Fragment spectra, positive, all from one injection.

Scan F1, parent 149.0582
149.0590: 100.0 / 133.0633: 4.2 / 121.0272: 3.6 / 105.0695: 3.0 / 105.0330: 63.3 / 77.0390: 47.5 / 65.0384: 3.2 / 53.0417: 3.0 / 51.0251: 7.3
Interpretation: Composition C9H9O2+; not identified further. It comes off at 0.7 min.
Candidates, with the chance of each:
  2-Hydroxyethyl benzoate, O=C(OCCO)c1ccccc1 as [M+H-H2O]+ (0.39)
  2-phenyl-1,3-dioxolan-2-ol, OC1(c2ccccc2)OCCO1 as [M+H-H2O]+ (0.06)
  Vinyl benzoate, C=COC(=O)c1ccccc1 as [M+H]+ (0.06)
  Cinnamic acid, O=C(O)C=Cc1ccccc1 as [M+H]+ (0.04)
  other (0.45)

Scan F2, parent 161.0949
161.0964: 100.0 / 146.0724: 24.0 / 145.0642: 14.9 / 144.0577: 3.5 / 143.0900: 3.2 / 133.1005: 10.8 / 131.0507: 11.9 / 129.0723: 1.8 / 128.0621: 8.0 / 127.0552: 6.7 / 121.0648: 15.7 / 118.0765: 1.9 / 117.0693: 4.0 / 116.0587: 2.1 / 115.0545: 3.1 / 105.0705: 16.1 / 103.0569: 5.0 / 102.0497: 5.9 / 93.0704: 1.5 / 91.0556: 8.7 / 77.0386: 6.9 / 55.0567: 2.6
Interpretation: Fragments: 121.0648 C8H9O+, 105.0705 C8H9+. Composition C11H13O+; not identified further. It comes off at 1.1 min.

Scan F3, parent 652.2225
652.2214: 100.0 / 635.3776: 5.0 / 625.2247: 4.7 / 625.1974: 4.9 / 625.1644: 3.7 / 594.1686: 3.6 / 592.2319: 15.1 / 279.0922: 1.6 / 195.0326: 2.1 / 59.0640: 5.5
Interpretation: Unassigned. It comes off at 1.4 min.

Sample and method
Organism: Mus musculus
Study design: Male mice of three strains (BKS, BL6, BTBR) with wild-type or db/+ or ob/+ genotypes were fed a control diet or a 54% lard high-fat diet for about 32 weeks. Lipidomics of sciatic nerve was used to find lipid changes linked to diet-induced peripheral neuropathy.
Genotype: ob/+ heterozygote
Time: 36 weeks of age
Strain: BTBR
Material: sciatic nerve
Method: QTOF positive mode
Treatment: control diet
Study: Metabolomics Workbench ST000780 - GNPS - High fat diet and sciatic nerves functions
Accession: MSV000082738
